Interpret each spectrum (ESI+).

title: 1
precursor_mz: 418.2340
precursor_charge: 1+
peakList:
  112.0758: 100  # C6H10NO+
  120.0810: 10
  132.0658: 4  # C5H10NO3+
  213.1389: 27  # C14H17N2+
  231.1497: 8  # C14H19N2O+
  241.1339: 10  # C15H17N2O+
  259.1445: 37  # C15H19N2O2+
  269.1288: 15  # C16H17N2O2+
  279.1707: 8  # C15H23N2O3+
  287.1394: 14  # C16H19N2O3+
  418.2343: 9  # precursor
Annotation: Ion C22H32N3O5+, likely [M+H]+ of C22H31N3O5; structure open. Likely class: Carboxylic acids and derivatives. Estimated probability 0.88. Observed at 213 s.

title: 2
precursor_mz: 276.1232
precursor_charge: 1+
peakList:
  121.0649: 11  # C8H9O+
  131.0493: 7  # C9H7O+
  193.9302: 5
  198.0915: 4  # C13H12NO+ loss of C2H6O3
  216.1022: 100  # C13H14NO2+ loss of C2H4O2
  217.1057: 7
  244.0971: 10  # C14H14NO3+ loss of CH4O
Annotation: Ion C15H18NO4+, likely [M+H]+ of C15H17NO4; structure open. Likely class: Carboxylic acids and derivatives. Estimated probability 0.87. Observed at 231 s.
Chance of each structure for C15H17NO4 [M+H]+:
  COC(=O)C(Cc1ccccc1)N1C(=O)CC(C)C1=O (in silico), p=18%
  COC(=O)C1(C)CC(=O)C(Cc2ccccc2)NC1=O, p=4%
  methyl 2-(2,6-dioxopiperidin-1-yl)-3-phenylpropanoate, COC(=O)C(Cc1ccccc1)N1C(=O)CCCC1=O, p=3%
  not listed, p=75%

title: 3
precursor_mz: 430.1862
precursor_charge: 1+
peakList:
  103.0391: 11  # C4H7O3+
  120.0809: 100
  121.0842: 7
  145.0650: 12  # C10H9O+
  173.0599: 27  # C11H9O2+
  222.1128: 15  # C12H16NO3+
  247.0968: 4  # C14H15O4+
  265.1074: 11  # C14H17O5+
  292.1335: 57  # C19H18NO2+
  293.1368: 7
  320.1284: 12  # C20H18NO3+
  394.1654: 7  # C23H24NO5+ loss of 2 H2O
  412.1759: 42  # C23H26NO6+ loss of H2O
  413.1793: 8
Annotation: Ion C23H28NO7+, likely [M+H]+ of C23H27NO7; structure open. Likely class: Carboxylic acids and derivatives. Estimated probability 1.00. Observed at 280 s.

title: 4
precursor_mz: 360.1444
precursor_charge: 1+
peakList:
  196.0757: 5  # C13H10NO+
  212.0708: 5  # C13H10NO2+
  230.0815: 14  # C13H12NO3+
  240.0658: 95  # C14H10NO3+
  241.0738: 36  # C14H11NO3+•
  242.0811: 7  # C14H12NO3+
  258.0764: 100  # C14H12NO4+
  259.0800: 7
  268.0608: 7
  276.0871: 22  # C14H14NO5+ loss of C5H8O
  286.0715: 12  # C15H12NO5+ loss of C4H10O
  304.0819: 94  # C15H14NO6+ loss of C4H8
  305.0856: 7
  332.1495: 4  # C18H22NO5+ loss of CO
Annotation: Ion C19H22NO6+, likely [M+H]+ of C19H21NO6; structure open. Estimated probability 0.96. Observed at 247 s.

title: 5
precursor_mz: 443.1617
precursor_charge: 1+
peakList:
  159.0589: 5  # C6H11N2OS+
  243.1165: 5  # C11H19N2O2S+
  261.1271: 35  # C11H21N2O3S+
  345.1847: 100  # C16H29N2O4S+ loss of H3PO4
  346.1880: 12
  359.1040: 7  # C11H24N2O7PS+ loss of C5H8O
Annotation: Ion C16H32N2O8PS+, likely [M+H]+ of C16H31N2O8PS; structure open. Likely class: Carboxylic acids and derivatives. Estimated probability 0.93. Observed at 205 s.
Chance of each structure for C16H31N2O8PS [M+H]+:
  CCCCC(=O)SCCNC(=O)CCNC(=O)C(O)C(C)(C)COP(=O)(O)O (in silico), p=13%
  CC(C)CC(=O)SCCNC(=O)CCNC(=O)C(O)C(C)(C)COP(=O)(O)O (in silico), p=6%
  not listed, p=81%

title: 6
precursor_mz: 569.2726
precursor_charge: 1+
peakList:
  112.0870: 3  # C5H10N3+
  115.0868: 2  # C5H11N2O+
  120.0809: 23
  166.0869: 3  # C9H12NO2+
  197.0923: 6  # C9H13N2O3+
  215.1028: 3  # C9H15N2O4+
  222.0872: 2  # C10H12N3O3+
  229.1302: 2  # C9H17N4O3+
  229.1547: 1  # C11H21N2O3+
  240.0982: 6  # C10H14N3O4+
  257.1247: 29  # C10H17N4O4+
  258.1277: 2
  259.1551: 1
  263.1393: 3  # C14H19N2O3+
  264.1430: 3
  275.1349: 4  # C10H19N4O5+
  287.1499: 1
  304.1777: 1  # C15H22N5O2+
  313.1550: 20  # C18H21N2O3+
  322.1876: 3
  359.1716: 3  # C18H23N4O4+
  376.1990: 2  # C18H26N5O4+
  387.1668: 6  # C19H23N4O5+
  404.1931: 5  # C19H26N5O5+
  422.2040: 20  # C19H28N5O6+
  423.2079: 3
  452.2289: 3  # C24H30N5O4+
  469.2563: 19  # C24H33N6O4+
  470.2597: 3
  551.2636: 2  # C28H35N6O6+ loss of H2O
  569.2725: 100  # precursor
Annotation: Ion C28H37N6O7+, likely [M+H]+ of C28H36N6O7; structure open. Likely class: Polypeptides. Estimated probability 1.00. Observed at 224 s.

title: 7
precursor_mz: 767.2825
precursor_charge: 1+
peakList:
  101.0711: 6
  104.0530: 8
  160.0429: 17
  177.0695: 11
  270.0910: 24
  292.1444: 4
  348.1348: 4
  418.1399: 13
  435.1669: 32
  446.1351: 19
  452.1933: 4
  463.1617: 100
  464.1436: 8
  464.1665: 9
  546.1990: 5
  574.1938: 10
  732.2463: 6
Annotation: Unassigned. Observed at 233 s.

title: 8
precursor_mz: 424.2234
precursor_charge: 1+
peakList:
  120.0809: 44
  132.0809: 80  # C9H10N+
  133.0844: 4
  134.0965: 23  # C9H12N+
  222.1279: 9  # C16H16N+
  251.1545: 47  # C17H19N2+
  252.1581: 5
  277.1550: 21  # C15H21N2O3+
  279.1495: 100  # C18H19N2O+
  280.1530: 12
  307.1443: 12  # C19H19N2O2+
Annotation: Ion C24H30N3O4+, likely [M+H]+ of C24H29N3O4; structure open. Likely class: Carboxylic acids and derivatives. Estimated probability 0.85. Observed at 259 s.

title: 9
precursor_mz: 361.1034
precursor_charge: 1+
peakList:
  120.0445: 5  # C7H6NO+
  130.0652: 8  # C9H8N+
  146.0602: 11  # C9H8NO+
  158.0602: 9  # C10H8NO+
  202.0738: 12  # C11H10N2O2+•
  203.0818: 15  # C11H11N2O2+
  227.0818: 5  # C13H11N2O2+
  253.0974: 13  # C15H13N2O2+
  297.0873: 10  # C16H13N2O4+ loss of CH2O2 + H2O
  299.1029: 8  # C16H15N2O4+ loss of CH2O3
  315.0977: 8  # C16H15N2O5+ loss of CH2O2
  343.0928: 100  # C17H15N2O6+ loss of H2O
  344.0962: 15
Annotation: Ion C17H17N2O7+, likely [M+H]+ of C17H16N2O7; structure open. Estimated probability 0.71. Observed at 211 s.

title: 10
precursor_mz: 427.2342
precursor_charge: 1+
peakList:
  116.0708: 5  # C5H10NO2+
  120.0808: 4
  125.0711: 5  # C6H9N2O+
  130.0653: 9  # C9H8N+
  133.0863: 9
  144.0809: 100  # C10H10N+
  145.0843: 6
  156.0811: 6  # C11H10N+
  170.0599: 7  # C11H8NO+
  171.0918: 40  # C11H11N2+
  173.1076: 5  # C11H13N2+
  198.0762: 4  # C9H12NO4+
  199.0868: 54  # C12H11N2O+
  227.0820: 19  # C13H11N2O2+
  229.1551: 4  # C11H21N2O3+
  240.1233: 5  # C12H18NO4+
  240.1498: 34  # C15H18N3+
  241.1532: 5
  268.1446: 37  # C16H18N3O+
  296.1397: 75  # C17H18N3O2+
  297.1434: 9
  301.1555: 15  # C17H21N2O3+
  313.1550: 47  # C18H21N2O3+
  330.1817: 60  # C18H24N3O3+ loss of C5H7NO
  331.1848: 5
  427.2338: 25  # precursor
Annotation: Ion C23H31N4O4+, likely [M+H]+ of C23H30N4O4; structure open. Likely class: Carboxylic acids and derivatives. Estimated probability 0.98. Observed at 208 s.

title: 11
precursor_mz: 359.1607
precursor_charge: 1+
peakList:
  114.0915: 11  # C6H12NO+
  120.0808: 6
  138.0916: 5  # C8H12NO+
  166.0865: 98  # C9H12NO2+
  167.0895: 5
  175.1193: 4
  199.0868: 12  # C12H11N2O+
  213.1600: 15
  215.1184: 4  # C13H15N2O+
  229.1550: 12
  241.1550: 4
  261.1238: 4  # C14H17N2O3+ loss of C5H6O2
  294.0770: 6
  313.1555: 10  # C18H21N2O3+ loss of CH2O2
  359.1605: 100  # precursor
Annotation: Tentative composition C19H23N2O5+. Estimated probability 0.82. Observed at 209 s.

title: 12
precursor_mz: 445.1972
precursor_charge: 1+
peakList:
  120.0810: 4
  139.0756: 4  # C8H11O2+
  208.1335: 100  # C12H18NO2+
  209.1370: 8
  252.1233: 91  # C13H18NO4+
  253.1268: 8
  261.1234: 4  # C14H17N2O3+
  355.2020: 9  # C21H27N2O3+ loss of C2H2O4
  399.1916: 5  # C22H27N2O5+ loss of CH2O2
  401.2076: 60  # C22H29N2O5+ loss of CO2
  402.2108: 9
Annotation: Ion C23H29N2O7+, likely [M+H]+ of C23H28N2O7; structure open. Estimated probability 0.94. Observed at 271 s.

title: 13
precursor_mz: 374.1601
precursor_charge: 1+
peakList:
  196.0758: 4  # C13H10NO+
  212.0707: 6  # C13H10NO2+
  214.0863: 6  # C13H12NO2+
  230.0814: 17  # C13H12NO3+
  240.0657: 89  # C14H10NO3+
  241.0737: 33  # C14H11NO3+•
  242.0814: 13  # C14H12NO3+
  258.0764: 100  # C14H12NO4+
  259.0798: 8
  260.0919: 9  # C14H14NO4+
  268.0606: 5
  272.0921: 13  # C15H14NO4+
  276.0869: 16  # C14H14NO5+ loss of C6H10O
  286.0715: 13  # C15H12NO5+ loss of C5H12O
  300.0868: 8  # C16H14NO5+ loss of C4H10O
  304.0818: 91  # C15H14NO6+ loss of C5H10
  305.0858: 8
  318.0975: 26  # C16H16NO6+ loss of C4H8
  328.1545: 15  # C19H22NO4+ loss of CH2O2
  346.1650: 21  # C19H24NO5+ loss of CO
  356.1499: 7  # C20H22NO5+ loss of H2O
  374.1599: 7  # precursor
Annotation: Ion C20H24NO6+, likely [M+H]+ of C20H23NO6; structure open. Estimated probability 0.94. Observed at 275 s.
Chance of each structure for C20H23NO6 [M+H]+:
  CCCCC1OC(CC(=O)O)Cc2cc3c(c(O)c21)C(=O)C=C(NC)C3=O, p=19%
  not listed, p=81%

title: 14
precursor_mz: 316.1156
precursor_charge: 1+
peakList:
  202.0841: 88  # C10H13NNaO2+
  203.0875: 5
  316.1160: 100  # precursor
Annotation: Ion C15H19NNaO5+, likely [M+Na]+ of C15H19NO5; structure open. Estimated probability 0.97. Observed at 231 s.

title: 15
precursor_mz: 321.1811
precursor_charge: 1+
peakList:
  120.0809: 6
  134.0966: 7  # C9H12N+
  144.0810: 9  # C10H10N+
  162.0916: 100  # C10H12NO+
  163.0949: 8
  174.1128: 11  # C8H16NO3+
  275.1757: 5  # C16H23N2O2+ loss of CH2O2
  303.1709: 8  # C17H23N2O3+ loss of H2O
  321.1813: 15  # precursor
Annotation: Ion C17H25N2O4+, likely [M+H]+ of C17H24N2O4; structure open. Likely class: Carboxylic acids and derivatives. Estimated probability 0.96. Observed at 221 s.

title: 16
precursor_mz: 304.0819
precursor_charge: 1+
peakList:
  120.0809: 4
  196.0759: 8  # C13H10NO+
  212.0708: 9  # C13H10NO2+ loss of C2H4O4
  230.0815: 20  # C13H12NO3+ loss of C2H2O3
  240.0658: 100  # C14H10NO3+ loss of CH2O2 + H2O
  241.0737: 33  # C14H11NO3+•
  242.0813: 6  # C14H12NO3+ loss of CH2O3
  258.0764: 67  # C14H12NO4+ loss of CH2O2
  259.0798: 7
  262.1638: 11
  268.0609: 5  # C15H10NO4+ loss of 2 H2O
  276.0870: 8  # C14H14NO5+ loss of CO
  286.0713: 6  # C15H12NO5+ loss of H2O
  304.0819: 22  # precursor
Annotation: Ion C15H14NO6+, likely [M+H]+ of C15H13NO6; structure open. Estimated probability 0.95. Observed at 225 s.

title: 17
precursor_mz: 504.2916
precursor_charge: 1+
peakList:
  112.0758: 99  # C6H10NO+
  120.0808: 6
  179.1545: 15  # C11H19N2+
  183.1495: 41  # C10H19N2O+
  196.0971: 8  # C10H14NO3+
  197.1651: 10  # C11H21N2O+
  207.1493: 17  # C12H19N2O+
  211.1443: 54  # C11H19N2O2+
  212.1474: 6
  214.1077: 8  # C10H16NO4+
  224.0922: 17  # C11H14NO4+
  225.1601: 95  # C12H21N2O2+
  226.1630: 7
  229.1549: 7  # C11H21N2O3+
  232.1182: 22  # C10H18NO5+
  235.1444: 49  # C13H19N2O2+
  245.1864: 39  # C12H25N2O3+
  253.1550: 48  # C13H21N2O3+
  261.1599: 7  # C15H21N2O2+
  273.1599: 6  # C16H21N2O2+
  281.1862: 5  # C15H25N2O3+
  309.1813: 38  # C16H25N2O4+
  323.1970: 9  # C17H27N2O4+
  337.1763: 26
  342.2392: 57  # C17H32N3O4+
  343.2421: 9
  366.2386: 7  # C19H32N3O4+
  384.2498: 60  # C19H34N3O5+
  385.2534: 9
  420.2498: 60  # C22H34N3O5+ loss of CH8O4
  421.2531: 9
  432.2498: 6  # C23H34N3O5+ loss of H8O4
  450.2609: 20  # C23H36N3O6+ loss of 3 H2O
  468.2710: 100  # C23H38N3O7+ loss of 2 H2O
  469.2744: 17
  486.2805: 9  # C23H40N3O8+ loss of H2O
Annotation: Ion C23H42N3O9+, likely [M+H]+ of C23H41N3O9; structure open. Estimated probability 0.95. Observed at 227 s.

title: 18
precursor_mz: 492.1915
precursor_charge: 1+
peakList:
  101.0711: 41  # C4H9N2O+
  104.0529: 48  # C4H10NS+
  129.0659: 30  # C5H9N2O2+
  130.0652: 11  # C9H8N+
  132.0477: 5  # C5H10NOS+
  159.0591: 6  # C6H11N2OS+
  159.0919: 20  # C10H11N2+
  160.0429: 100  # C6H10NO2S+
  177.0694: 73
  188.0708: 43  # C11H10NO2+
  205.0974: 19  # C11H13N2O2+
  242.0960: 7
  260.1067: 14
  270.0910: 83
  270.1237: 19
  271.0937: 5
  271.1080: 8
  288.1017: 13
  298.1191: 6
  299.1032: 10
  315.1455: 12  # C16H19N4O3+
  316.1296: 32
  457.1541: 12  # C22H25N4O5S+ loss of H2O + NH3
  474.1810: 15  # C22H28N5O5S+ loss of H2O
  475.1841: 4
Annotation: Ion C22H30N5O6S+, likely [M+H]+ of C22H29N5O6S; structure open. Estimated probability 1.00. Observed at 213 s.
Chance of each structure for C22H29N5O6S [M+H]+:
  CSCCC(NC=O)C(=O)NC(CCC(N)=O)C(=O)NC(Cc1c[nH]c2ccccc12)C(=O)O (in silico), p=10%
  not listed, p=90%

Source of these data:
Organism or sample type: Lysinibacillus sp. BK089
MS platform: Q Exactive
Strain: Lysinibacillus sp. BK089
Material: culture supernatant
Extract: methanol-water (1:1)
Method: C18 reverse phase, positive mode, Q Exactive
Medium: R2A
Project: Populus trees 153 microbial isolates
Repository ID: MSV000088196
